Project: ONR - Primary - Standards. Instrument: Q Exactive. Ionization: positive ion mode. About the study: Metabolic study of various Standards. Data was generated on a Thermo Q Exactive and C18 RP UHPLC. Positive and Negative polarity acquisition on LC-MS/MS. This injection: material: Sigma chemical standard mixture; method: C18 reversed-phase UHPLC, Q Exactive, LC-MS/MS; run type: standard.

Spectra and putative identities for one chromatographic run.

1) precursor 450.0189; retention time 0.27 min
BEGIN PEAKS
- 81.0337 (18)
- 97.0285 (22) "C5H5O2+"
- 119.0104 (21) "C5H4NaO2+"
- 120.9662 (32)
- 136.0620 (32) "C5H6N5+ protonated adenine"
- 158.0440 (9)
- 174.0389 (10)
- 198.9769 (12) "C5H5NaO5P+"
- 200.9326 (100)
- 216.9876 (34) "C5H7NaO6P+"
- 234.9977 (6) "C5H9NaO7P+"
- 250.0937 (19)
- 266.9425 (3)
- 296.9537 (22)
- 314.9640 (48) "C5H10NaO10P2+"
- 334.0317 (9)
- 352.0426 (4)
- 450.0184 (6) "precursor"
END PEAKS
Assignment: Neutral formula C10H15N5O10P2 ([M+Na]+); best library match Adenosine 5'-diphosphate, SMILES Nc1ncnc2c1ncn2C1OC(COP(=O)(O)OP(=O)(O)O)C(O)C1O. Class: Nucleosides, nucleotides, and analogues > Purine nucleotides.

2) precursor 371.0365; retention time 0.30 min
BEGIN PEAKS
- 119.0105 (74) "C5H4NaO2+"
- 120.9662 (100)
- 158.0437 (15)
- 159.0279 (68) "C5H4N4NaO+"
- 234.9980 (33)
- 371.0358 (12) "precursor"
END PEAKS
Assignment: [M+Na]+, C10H13N4O8P, O=P(O)(O)OCC1OC(n2cnc3c(O)ncnc32)C(O)C1O, Inosine-5'-monophosphate [level 2]

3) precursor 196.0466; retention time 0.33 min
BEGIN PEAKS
- 112.0617 (4)
- 113.9638 (3)
- 123.0300 (2) "C4H3N4O+ (C2H3NO2 lost)"
- 131.9742 (1)
- 140.0568 (28)
- 152.9779 (1)
- 154.9417 (1)
- 168.0518 (29) "C5H6N5O2+ (CO lost)"
- 172.9527 (4)
- 177.0604 (3)
- 178.0361 (2) "C6H4N5O2+ (H2O lost)"
- 190.9627 (1)
- 196.0466 (100) "precursor"
END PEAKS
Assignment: C6H6N5O3+; most likely C6H5N5O3 as [M+H]+. No structure assigned. Estimated probability 0.80.
Possible structures for C6H5N5O3 [M+H]+ (probability): Leucopterin, Nc1nc2[nH]c(=O)c(=O)[nH]c2c(=O)[nH]1 44%; other 56%

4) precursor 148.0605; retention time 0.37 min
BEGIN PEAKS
- 84.0446 (100) "C4H6NO+ (CH2O2 + H2O lost)"
- 89.9399 (4)
- 97.0077 (5)
- 102.0550 (28) "C4H8NO2+ (CH2O2 lost)"
- 107.9504 (4)
- 125.9611 (5)
- 130.0291 (6)
- 130.0500 (22) "C5H8NO3+ (H2O lost)"
- 130.9666 (5)
- 148.0611 (6) "precursor"
END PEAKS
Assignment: Neutral formula C5H9NO4 ([M+H]+); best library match glutamic acid, SMILES NC(CCC(=O)O)C(=O)O. Belongs to Organic acids and derivatives / Carboxylic acids and derivatives.

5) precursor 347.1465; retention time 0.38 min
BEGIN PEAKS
- 97.0284 (6) "C5H5O2+"
- 111.0552 (5) "C5H7N2O+"
- 113.0710 (6) "C5H9N2O+"
- 120.0444 (13) "C7H6NO+"
- 132.0444 (8) "C8H6NO+"
- 134.0601 (3)
- 136.0619 (100) "C5H6N5+"
- 152.0568 (13) "C5H6N5O+"
- 179.0802 (6)
- 198.0987 (5) "C7H12N5O2+"
- 214.0975 (11) "C12H12N3O+"
- 216.1133 (19) "C12H14N3O+"
- 232.1081 (15) "C12H14N3O2+"
- 234.1239 (6) "C12H16N3O2+"
- 242.0924 (3)
- 244.1084 (12) "C13H14N3O2+"
- 270.0870 (22) "C14H12N3O3+ (CH7N3O lost)"
- 329.1355 (13) "C15H17N6O3+ (H2O lost)"
- 347.1470 (5) "precursor"
END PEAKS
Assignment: The ion is best explained as C15H19N6O4+.

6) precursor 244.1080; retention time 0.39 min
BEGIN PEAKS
- 105.0336 (2)
- 111.0553 (12) "C5H7N2O+"
- 112.0633 (11)
- 120.0444 (4) "C7H6NO+"
- 132.0444 (55) "C8H6NO+"
- 158.0608 (2)
- 216.1129 (7) "C12H14N3O+ (CO lost)"
- 226.0982 (2) "C13H12N3O+ (H2O lost)"
- 244.1081 (100) "precursor"
END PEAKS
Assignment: The ion is C13H14N3O2+. Estimated probability 0.98.

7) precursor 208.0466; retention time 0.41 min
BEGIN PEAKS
- 122.0349 (4) "C5H4N3O+ (C2H2N2O2 lost)"
- 137.0457 (3) "C5H5N4O+ (C2HNO2 lost)"
- 162.0408 (2) "C6H4N5O+ (CH2O2 lost)"
- 163.0249 (2)
- 164.0567 (46) "C6H6N5O+ (CO2 lost)"
- 165.0406 (5) "C6H5N4O2+ (HNCO lost)"
- 180.0516 (31) "C6H6N5O2+ (CO lost)"
- 181.0357 (6) "C6H5N4O3+ (HCN lost)"
- 208.0466 (100) "precursor"
END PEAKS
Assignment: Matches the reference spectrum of Pterin-6-carboxylic acid. Formula C7H5N5O3, ion [M+H]+, structure Nc1nc(=O)c2nc(C(=O)O)cnc2[nH]1. Belongs to Organoheterocyclic compounds > Pteridines and derivatives.

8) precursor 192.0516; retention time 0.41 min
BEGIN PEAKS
- 119.0353 (1)
- 122.0350 (2) "C5H4N3O+ (C2H2N2O lost)"
- 124.0506 (4) "C5H6N3O+ (C2N2O lost)"
- 137.0459 (1) "C5H5N4O+ (C2HNO lost)"
- 140.0454 (2)
- 147.0302 (10)
- 149.0459 (14) "C6H5N4O+ (HNCO lost)"
- 164.0567 (3) "C6H6N5O+ (CO lost)"
- 165.0408 (2) "C6H5N4O2+ (HCN lost)"
- 169.0351 (1)
- 192.0516 (100) "precursor"
END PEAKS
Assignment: The ion is C7H6N5O2+. May be an in-source fragment. Estimated probability 1.00.

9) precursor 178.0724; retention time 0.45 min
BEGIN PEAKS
- 58.0656 (1)
- 98.9843 (2)
- 108.0560 (1) "C5H6N3+ (C2H2N2O lost)"
- 110.0713 (2) "C5H8N3+ (C2N2O lost)"
- 119.0493 (3)
- 135.0666 (6) "C6H7N4+ (HNCO lost)"
- 137.0458 (1) "C5H5N4O+ (C2H3N lost)"
- 143.0207 (1)
- 151.0616 (11) "C6H7N4O+ (HCN lost)"
- 154.0616 (1)
- 155.9746 (1)
- 161.0468 (1) "C7H5N4O+ (NH3 lost)"
- 164.0575 (2) "C6H6N5O+ (CH2 lost)"
- 178.0724 (100) "precursor"
END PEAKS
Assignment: The ion is C7H8N5O+. May be an in-source fragment. Estimated probability 0.90.

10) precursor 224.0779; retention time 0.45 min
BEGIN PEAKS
- 135.0667 (13) "C6H7N4+ (C2H3NO3 lost)"
- 136.0505 (8) "C6H6N3O+ (C2H4N2O2 lost)"
- 147.0303 (4)
- 149.0458 (8) "C6H5N4O+ (C2H5NO2 lost)"
- 150.0536 (7)
- 154.0611 (10) "C6H8N3O2+ (C2H2N2O lost)"
- 178.0725 (81) "C7H8N5O+ (CH2O2 lost)"
- 192.0516 (100) "C7H6N5O2+ (CH4O lost)"
- 193.0354 (8) "C7H5N4O3+ (CH5N lost)"
- 193.0544 (6)
- 206.0674 (51) "C8H8N5O2+ (H2O lost)"
- 224.0784 (20) "precursor"
END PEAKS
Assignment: C8H10N5O3+; most likely C8H9N5O3 as [M+H]+. No structure assigned. Class: Pteridines and derivatives. Estimated probability 0.93.
Possible structures for C8H9N5O3 [M+H]+ (probability): 2-amino-6-[(1S)-1,2-dihydroxyethyl]-3H-pteridin-4-one, Nc1nc2ncc(C(O)CO)nc2c(=O)[nH]1 21%; Asperopterin B, Cn1c(=O)c(CO)nc2c(=O)[nH]c(N)nc21 5%; other 74%

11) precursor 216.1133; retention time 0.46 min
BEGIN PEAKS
- 56.0499 (2) "C3H6N+"
- 70.0654 (9) "C4H8N+"
- 76.0760 (5)
- 83.0605 (53) "C4H7N2+"
- 97.0761 (30) "C5H9N2+"
- 105.0338 (10) "C7H5O+"
- 116.1071 (10)
- 120.0443 (11) "C7H6NO+ (C5H8N2 lost)"
- 134.0601 (14) "C8H8NO+ (C4H6N2 lost)"
- 158.0603 (6) "C10H8NO+ (C2H6N2 lost)"
- 159.0915 (2)
- 187.0855 (3)
- 216.1134 (100) "precursor"
END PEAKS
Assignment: The ion is C12H14N3O+. Estimated probability 0.90.

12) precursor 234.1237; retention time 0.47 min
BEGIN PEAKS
- 70.0654 (10) "C4H8N+"
- 83.0605 (19) "C4H7N2+"
- 97.0761 (11) "C5H9N2+"
- 105.0335 (4) "C7H5O+"
- 120.0445 (9) "C7H6NO+"
- 134.0601 (6) "C8H8NO+"
- 158.0605 (3)
- 192.0522 (5)
- 216.1133 (100) "C12H14N3O+ (H2O lost)"
- 217.1165 (7)
- 234.1238 (9) "precursor"
END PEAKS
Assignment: The ion is C12H16N3O2+. Estimated probability 0.99.

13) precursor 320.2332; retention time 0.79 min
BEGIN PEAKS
- 58.0656 (6) "C3H8N+"
- 84.0810 (3) "C5H10N+"
- 102.8737 (3)
- 120.0808 (15) "C8H10N+"
- 137.0709 (5) "C7H9N2O+"
- 158.1541 (11) "C9H20NO+"
- 163.0868 (59) "C9H11N2O+"
- 180.1133 (44) "C9H14N3O+"
- 184.1697 (25) "C11H22NO+"
- 192.0883 (5)
- 220.1447 (44) "C12H18N3O+"
- 246.1605 (6) "C14H20N3O+ (C4H10O lost)"
- 320.2334 (100) "precursor"
END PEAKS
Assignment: Best ion formula, uncertain: C18H30N3O2+. Estimated probability 0.65.

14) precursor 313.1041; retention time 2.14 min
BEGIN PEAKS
- 106.0401 (3) "C5H4N3+"
- 108.0557 (15) "C5H6N3+"
- 120.0444 (45) "C7H6NO+"
- 176.0567 (86) "C7H6N5O+"
- 194.0679 (9) "C7H8N5O2+"
- 248.9015 (3)
- 269.1138 (10)
- 295.0932 (48) "C14H11N6O2+ (H2O lost)"
- 296.0960 (6)
- 313.1039 (100) "precursor"
END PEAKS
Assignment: Putatively Pteroic acid (C14H12N6O3, [M+H]+): Nc1nc(=O)c2nc(CNc3ccc(C(=O)O)cc3)cnc2[nH]1. (Organoheterocyclic compounds / Pteridines and derivatives)

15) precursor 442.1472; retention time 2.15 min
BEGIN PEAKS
- 120.0445 (22) "C7H6NO+"
- 176.0567 (18) "C7H6N5O+"
- 295.0935 (100)
- 296.0962 (9)
- 313.1034 (12)
END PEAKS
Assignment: [M+H]+, C19H19N7O6, c12ncc(CNc3ccc(C(=O)NC(CCC(=O)O)C(=O)O)cc3)nc1c(=O)nc(N)[nH]2, folic acid [level 2]

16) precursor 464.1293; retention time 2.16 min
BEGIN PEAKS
- 102.1002 (5)
- 141.1018 (4)
- 198.0389 (22)
- 200.9841 (4)
- 281.9153 (4)
- 295.0934 (24)
- 317.0757 (100)
- 318.0779 (6)
- 335.0868 (11) "C14H12N6NaO3+"
- 406.0646 (4)
- 464.1278 (44) "precursor"
END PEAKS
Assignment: Level 2: folic acid | C19H19N7O6 | [M+Na]+ | Nc1nc(=O)c2nc(CNc3ccc(C(=O)NC(CCC(=O)O)C(=O)O)cc3)cnc2[nH]1. Compound class: Organic acids and derivatives > Carboxylic acids and derivatives.

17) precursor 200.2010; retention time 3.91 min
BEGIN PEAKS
- 55.0547 (9) "C4H7+"
- 56.0499 (7) "C3H6N+"
- 67.0544 (6) "C5H7+"
- 67.9063 (6)
- 74.0967 (31) "C4H12N+"
- 75.1006 (9)
- 81.0699 (13) "C6H9+"
- 83.0858 (11) "C6H11+"
- 95.0855 (26) "C7H11+"
- 100.9075 (6)
- 107.8504 (6)
- 109.1009 (11) "C8H13+ (C4H13NO lost)"
- 117.9596 (30)
- 128.9511 (11)
- 146.9624 (6)
- 167.1250 (7)
- 176.9807 (14)
- 177.9552 (7)
- 182.1909 (9) "C12H24N+ (H2O lost)"
- 200.2008 (100) "precursor"
END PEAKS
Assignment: The ion is C12H26NO+. Estimated probability 0.99.

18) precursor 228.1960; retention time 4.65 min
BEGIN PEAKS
- 77.0901 (27)
- 83.0856 (23) "C6H11+"
- 84.9601 (27)
- 95.0858 (100) "C7H11+"
- 109.1012 (54) "C8H13+"
- 175.1482 (37) "C13H19+ (2 H2O + NH3 lost)"
END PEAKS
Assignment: The ion is C13H26NO2+. Estimated probability 1.00.

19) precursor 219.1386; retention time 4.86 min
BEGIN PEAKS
- 50.9985 (5)
- 83.0492 (11) "C5H7O+"
- 109.0651 (53) "C7H9O+"
- 163.0761 (13) "C10H11O2+ (C4H8 lost)"
- 163.9137 (7)
- 173.1325 (9) "C13H17+ (CH2O2 lost)"
- 191.1432 (35) "C13H19O+ (CO lost)"
- 201.1273 (9) "C14H17O+ (H2O lost)"
- 214.8435 (7)
- 219.1382 (100) "precursor"
END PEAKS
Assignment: The ion is C14H19O2+. Estimated probability 1.00.

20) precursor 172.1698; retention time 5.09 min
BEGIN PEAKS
- 57.0704 (6) "C4H9+"
- 69.0703 (1) "C5H9+"
- 71.0859 (3) "C5H11+"
- 72.0447 (2) "C3H6NO+"
- 74.0604 (6) "C3H8NO+ (C7H14 lost)"
- 83.0857 (1) "C6H11+ (C4H11NO lost)"
- 85.1013 (2) "C6H13+ (C4H9NO lost)"
- 88.0758 (27) "C4H10NO+ (C6H12 lost)"
- 89.0712 (2)
- 89.9400 (5)
- 90.9031 (1)
- 102.0915 (14) "C5H12NO+ (C5H10 lost)"
- 107.9506 (5)
- 116.1072 (4) "C6H14NO+ (C4H8 lost)"
- 122.0195 (3)
- 125.9612 (4)
- 130.9666 (10)
- 131.9298 (1)
- 148.9773 (20)
- 149.9408 (3)
- 150.0145 (5)
- 172.1698 (100) "precursor"
END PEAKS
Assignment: C10H22NO+; most likely C10H21NO as [M+H]+. No structure assigned. Estimated probability 0.99.
Possible structures for C10H21NO [M+H]+ (probability): Decanamide, CCCCCCCCCC(N)=O 48%; other 52%

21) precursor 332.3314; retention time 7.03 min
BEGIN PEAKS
- 58.0655 (5) "C3H8N+"
- 64.0296 (4)
- 91.0543 (49) "C7H7+"
- 122.8369 (5)
- 123.9797 (4)
- 240.2680 (32) "C16H34N+ (C7H8 lost)"
- 332.3318 (100) "precursor"
END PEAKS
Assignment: The ion is C23H42N+. Estimated probability 1.00.

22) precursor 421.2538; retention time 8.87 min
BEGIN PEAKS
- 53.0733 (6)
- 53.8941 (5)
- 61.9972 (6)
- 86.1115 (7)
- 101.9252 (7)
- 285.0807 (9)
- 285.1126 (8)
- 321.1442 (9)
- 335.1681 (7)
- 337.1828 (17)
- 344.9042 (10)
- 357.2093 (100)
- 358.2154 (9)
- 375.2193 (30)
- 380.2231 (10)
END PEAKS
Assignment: Unknown.

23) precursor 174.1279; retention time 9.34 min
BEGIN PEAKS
- 106.0651 (2) "C7H8N+ (C5H8 lost)"
- 118.0656 (3) "C8H8N+ (C4H8 lost)"
- 130.8769 (2)
- 132.0809 (21) "C9H10N+ (C3H6 lost)"
- 133.0756 (3)
- 133.9263 (2)
- 134.0719 (3)
- 137.0326 (2)
- 145.0885 (4) "C10H11N+•"
- 147.0918 (2)
- 151.9385 (3)
- 158.0709 (2)
- 159.1041 (2) "C11H13N+•"
- 174.1278 (100) "precursor"
END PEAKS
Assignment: C12H16N+; most likely C12H15N as [M+H]+. No structure assigned. Estimated probability 0.93.
Possible structures for C12H15N [M+H]+ (probability): 2,2,4-Trimethyl-1,2-dihydroquinoline, CC1=CC(C)(C)Nc2ccccc21 39%; 6-(3-methylphenyl)-2,3,4,5-tetrahydropyridine, Cc1cccc(C2=NCCCC2)c1 3%; other 58%

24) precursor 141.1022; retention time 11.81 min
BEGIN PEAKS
- 55.0547 (6) "C4H7+ (C3H6N2O lost)"
- 56.0500 (15) "C3H6N+ (C4H7NO lost)"
- 57.0452 (6) "C2H5N2+ (C5H8O lost)"
- 58.0656 (26) "C3H8N+ (C4H5NO lost)"
- 59.0608 (27) "C2H7N2+ (C5H6O lost)"
- 60.0449 (8) "C2H6NO+ (C5H7N lost)"
- 67.9352 (7)
- 69.0452 (6) "C3H5N2+ (C4H8O lost)"
- 74.0968 (30) "C4H12N+ (C3HNO lost)"
- 82.0654 (23) "C5H8N+ (C2H5NO lost)"
- 83.0494 (12) "C5H7O+ (C2H6N2 lost)"
- 83.0606 (6) "C4H7N2+ (C3H6O lost)"
- 83.0859 (6) "C6H11+ (CH2N2O lost)"
- 98.0714 (24)
- 98.0966 (7) "C6H12N+ (HNCO lost)"
- 99.0918 (72) "C5H11N2+ (C2H2O lost)"
- 100.0759 (13) "C5H10NO+ (C2H3N lost)"
- 100.1123 (12)
- 118.9675 (27)
- 122.0715 (13)
- 123.0919 (10) "C7H11N2+ (H2O lost)"
- 141.1025 (100) "precursor"
END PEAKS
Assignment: The ion is C7H13N2O+. Estimated probability 1.00.
